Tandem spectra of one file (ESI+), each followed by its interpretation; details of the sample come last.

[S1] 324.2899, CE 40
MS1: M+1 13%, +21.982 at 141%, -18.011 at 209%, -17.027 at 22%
52.9402, 14
62.0577, 13
62.0608, 100 [C2H8NO+]
67.0546, 17 [C5H7+]
81.0703, 19 [C6H9+]
86.0750, 13
93.0698, 13 [C7H9+]
95.0859, 22 [C7H11+]
190.8718, 17
197.8915, 13
202.8723, 18
208.8837, 15
209.8850, 19
217.8065, 52
217.8331, 60
219.8690, 54
259.8623, 17
300.9598, 25
309.8996, 41
324.2893, 74 [C20H38NO2+ precursor]
What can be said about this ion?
Lipid: NAE 18:2 (C20H37NO2, [M+H]+). Retention time: 48 s.

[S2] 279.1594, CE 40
55.0550, 6 [C4H7+]
55.9352, 10
57.0706, 13 [C4H9+]
67.0550, 27 [C5H7+]
72.9378, 12
80.9483, 5
81.0706, 33 [C6H9+]
83.0862, 5 [C6H11+]
84.9603, 26
93.0706, 5 [C7H9+]
95.0860, 27 [C7H11+]
109.1015, 12 [C8H13+]
116.0712, 6
123.1171, 6 [C9H15+]
137.1333, 6 [C10H17+]
149.0235, 100 [C8H5O3+]
167.0856, 11 [C13H11+]
174.9014, 12
178.8932, 5
206.8886, 15
208.8837, 19
214.7863, 9
214.8112, 48
220.8841, 6
220.9058, 9
224.8990, 15
234.8827, 6
235.8937, 5
236.8786, 9
248.9008, 13
251.0696, 9
252.8929, 6
253.9062, 5
261.9085, 5
262.8879, 6
266.9131, 7
Which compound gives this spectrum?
Ion formula C16H23O4+; adduct and structure open. Confidence 0.98. Retention time: 48 s.

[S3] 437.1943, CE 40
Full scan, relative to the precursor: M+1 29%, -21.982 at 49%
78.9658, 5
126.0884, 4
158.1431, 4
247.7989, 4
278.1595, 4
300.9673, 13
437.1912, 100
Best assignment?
Unassigned. Retention time: 48 s.

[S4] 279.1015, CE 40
57.0706, 19
67.0546, 12 [C5H7+]
79.0546, 10 [C6H7+]
81.0700, 11 [C6H9+]
81.9180, 6
95.0859, 8
105.0342, 6 [C7H5O+]
149.0233, 100 [C8H5O3+]
167.0863, 12 [C13H11+]
195.0807, 10 [C14H11O+]
219.1637, 21
219.1898, 18
223.1682, 6
233.0593, 7 [C16H9O2+]
251.0708, 13 [C16H11O3+]
Best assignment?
Ion formula C18H15O3+; adduct and structure open. Confidence 0.98. Retention time: 30 s.

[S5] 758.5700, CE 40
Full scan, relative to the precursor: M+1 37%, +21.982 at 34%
86.0970, 20 [C5H12N+]
124.9998, 14 [C2H6O4P+]
143.9689, 3
184.0735, 100 [C5H15NO4P+]
195.9746, 4
300.9572, 6
339.2905, 4
357.1998, 3
556.3412, 3
705.7783, 4
What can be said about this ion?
phosphatidylcholine; PC 34:2; C42H80NO8P; [M+H]+. Retention time: 46 s.

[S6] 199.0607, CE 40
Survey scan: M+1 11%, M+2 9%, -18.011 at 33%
74.0971, 6
95.0496, 19 [C6H7O+]
123.0443, 15 [C7H7O2+]
125.0235, 8 [C6H5O3+]
140.0467, 100 [C7H8O3+•]
155.0703, 26 [C8H11O3+]
159.0133, 12
167.0339, 4 [C8H7O4+]
168.9747, 3
181.0497, 6 [C9H9O4+]
184.9695, 6
199.0604, 5 [C9H11O5+ precursor]
Which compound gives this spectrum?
Putatively Syringic acid (C9H10O5, [M+H]+): COc1cc(C(=O)O)cc(OC)c1O. Compound class: Benzenoids / Benzene and substituted derivatives. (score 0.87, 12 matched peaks). Retention time: 35 s.

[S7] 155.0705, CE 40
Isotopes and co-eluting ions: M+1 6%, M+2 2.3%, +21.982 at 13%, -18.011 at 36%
53.0394, 12 [C4H5+]
55.0186, 3
60.9388, 12
65.0393, 4 [C5H5+]
67.0549, 11 [C5H7+]
77.0392, 6 [C6H5+]
77.9414, 4
78.9493, 3
81.0340, 3
81.0704, 5 [C6H9+]
90.9038, 17
90.9487, 4
93.9362, 13
94.9440, 6
95.0496, 100 [C6H7O+]
96.0530, 4
99.0039, 4
105.0451, 4
106.9439, 39
108.9596, 27
109.0651, 6 [C7H9O+]
110.0715, 4
113.0191, 24
122.9295, 6
122.9388, 5
123.0442, 82 [C7H7O2+]
124.0474, 3
124.9542, 6
127.0393, 16 [C6H7O3+]
127.0756, 3
137.0600, 5 [C8H9O2+]
140.0469, 18 [C7H8O3+•]
140.9399, 6
140.9496, 6
141.0138, 11
155.0703, 25 [C8H11O3+ precursor]
Which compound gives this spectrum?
Ion formula C8H11O3+; adduct and structure open. Possibly formed in the source. Confidence 1.00. Retention time: 35 s.

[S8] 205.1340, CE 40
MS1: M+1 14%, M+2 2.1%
58.0659, 25 [C3H8N+]
108.0813, 1
145.9665, 1
146.0603, 1
159.0805, 1
177.9569, 1
190.9967, 1
191.9723, 1
205.1335, 100 [C12H17N2O+ precursor]
Which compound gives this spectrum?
C12H17N2O+; most likely C12H16N2O as [M+H]+. No structure assigned. Confidence 0.93. Retention time: 44 s.
Candidates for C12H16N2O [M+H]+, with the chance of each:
  N-Methylcytisine, CN1CC2CC(C1)c1cccc(=O)n1C2 49%
  not listed 51%

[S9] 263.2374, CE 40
55.9351, 11
58.0659, 10
67.0549, 35 [C5H7+]
69.0704, 10 [C5H9+]
72.9378, 25
81.0705, 50 [C6H9+]
84.9602, 8
86.0607, 8
91.0546, 11 [C7H7+]
93.0702, 16 [C7H9+]
95.0861, 47 [C7H11+]
100.0760, 39
105.0703, 9 [C8H9+]
107.0856, 14 [C8H11+]
109.1015, 24 [C8H13+]
119.0854, 11 [C9H11+]
121.1009, 12 [C9H13+]
123.1168, 12 [C9H15+]
132.9581, 9
133.1008, 10 [C10H13+]
135.1167, 8 [C10H15+]
147.1169, 8 [C11H15+]
149.1329, 9 [C11H17+]
190.8734, 12
191.8814, 13
207.8753, 8
208.8833, 31
209.8926, 9
219.8762, 11
220.8843, 18
225.8867, 8
234.9907, 8
236.8788, 14
245.2266, 31 [C18H29+]
248.8775, 25
263.2366, 100 [C18H31O+ precursor]
What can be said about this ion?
Ion formula C18H31O+; adduct and structure open. Confidence 0.99. Retention time: 46 s.

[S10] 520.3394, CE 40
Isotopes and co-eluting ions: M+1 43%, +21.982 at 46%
51.0774, 9
60.0817, 12 [C3H10N+]
64.9669, 10
86.0970, 40 [C5H12N+]
104.1070, 56 [C5H14NO+]
125.0000, 16 [C2H6O4P+]
184.0739, 91 [C5H15NO4P+]
216.1206, 100
300.9700, 17
341.2758, 11
520.3445, 37 [C26H51NO7P+ precursor]
Which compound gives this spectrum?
Fragments are those of a lysophosphatidylcholine. Mass fits LPC 18:2, C26H50NO7P, as [M+H]+. Retention time: 54 s.

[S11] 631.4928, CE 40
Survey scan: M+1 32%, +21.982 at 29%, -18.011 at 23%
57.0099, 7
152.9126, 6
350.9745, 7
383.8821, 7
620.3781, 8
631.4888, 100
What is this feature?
Not annotated. Retention time: 40 s.

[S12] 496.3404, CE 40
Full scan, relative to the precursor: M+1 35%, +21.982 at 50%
86.0969, 37 [C5H12N+]
104.1074, 77 [C5H14NO+]
125.0002, 22 [C2H6O4P+]
184.0736, 100 [C5H15NO4P+]
229.9238, 11
300.9747, 17
416.0303, 11
496.3395, 41 [C24H51NO7P+ precursor]
Best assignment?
lysophosphatidylcholine; LPC 16:0; C24H50NO7P; [M+H]+. Retention time: 51 s.

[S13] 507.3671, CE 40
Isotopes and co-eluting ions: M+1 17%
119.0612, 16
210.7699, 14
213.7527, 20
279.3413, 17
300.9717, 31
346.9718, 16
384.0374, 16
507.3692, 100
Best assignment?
No annotation. Retention time: 53 s.

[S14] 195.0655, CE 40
81.0340, 100 [C5H5O+]
81.0701, 37 [C6H9+]
107.0495, 88 [C7H7O+]
109.0289, 49 [C6H5O2+]
135.0433, 72
163.0396, 66 [C9H7O3+]
165.0703, 60
167.0858, 84
177.1631, 49
195.0641, 51 [C10H11O4+ precursor]
Best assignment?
Ion formula C10H11O4+; adduct and structure open. Confidence 1.00. Retention time: 28 s.
Candidates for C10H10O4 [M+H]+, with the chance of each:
  Methyl 2,5-dihydroxycinnamate, COC(=O)C=Cc1cc(O)ccc1O 35%
  not listed 65%

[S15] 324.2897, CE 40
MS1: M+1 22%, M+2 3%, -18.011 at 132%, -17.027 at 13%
55.9142, 11
62.0037, 13
62.0608, 62 [C2H8NO+]
109.1010, 12 [C8H13+]
216.0318, 100
216.0576, 23
260.2456, 13
300.9494, 26
324.2893, 32 [C20H38NO2+ precursor]
Which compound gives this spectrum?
Level 3: NAE 18:2 | C20H37NO2 | [M+H]+. Double-bond position and branching are not determined. Retention time: 26 s.

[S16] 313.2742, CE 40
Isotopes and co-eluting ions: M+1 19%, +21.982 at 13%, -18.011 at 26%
55.0551, 3 [C4H7+]
57.0342, 11 [C3H5O+]
57.0707, 34 [C4H9+]
67.0547, 6 [C5H7+]
69.0704, 4 [C5H9+]
71.0862, 18 [C5H11+]
72.9376, 4
81.0704, 5 [C6H9+]
83.0861, 6 [C6H11+]
85.1015, 9 [C6H13+]
95.0858, 15 [C7H11+]
97.1014, 4 [C7H13+]
109.1014, 5 [C8H13+]
123.1176, 4 [C9H15+]
181.0505, 9
313.2737, 100 [C19H37O3+ precursor]
Annotation?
Ion formula C19H37O3+; adduct and structure open. Likely class: Glycerolipids. Confidence 1.00. Retention time: 47 s.

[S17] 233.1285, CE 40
58.0659, 9 [C3H8N+]
86.0606, 14 [C4H8NO+]
102.8845, 9
162.0557, 9 [C9H8NO2+]
205.0975, 29 [C11H13N2O2+]
215.0835, 9
233.1295, 100 [C13H17N2O2+ precursor]
What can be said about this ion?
Ion formula C13H17N2O2+; adduct and structure open. Confidence 0.98. Retention time: 27 s.

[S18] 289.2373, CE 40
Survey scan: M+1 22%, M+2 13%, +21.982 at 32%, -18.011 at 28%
57.0705, 60 [C4H9+]
118.1346, 21
171.1385, 100 [C10H19O2+]
213.7961, 20
216.2139, 21
Best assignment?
Ion formula C16H33O4+; adduct and structure open. Confidence 0.96. Retention time: 28 s.
Candidates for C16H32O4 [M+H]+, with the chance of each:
  2-(2-butoxyethoxy)ethyl octanoate, CCCCCCCC(=O)OCCOCCOCCCC 28%
  2-(2-butoxyethoxy)ethyl 2-ethyl-4-methylpentanoate, CCCCOCCOCCOC(=O)C(CC)CC(C)C 5%
  not listed 67%

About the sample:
Sample origin: Triticum aestivum
Instrument: Thermo Q Exactive HF-X Orbitrap
Sample: strain: Zhoumai 22; material: grain; extract: 80% methanol; method: positive polarity, C18; sample source: wheat grains; cultivar: ZM22
Title: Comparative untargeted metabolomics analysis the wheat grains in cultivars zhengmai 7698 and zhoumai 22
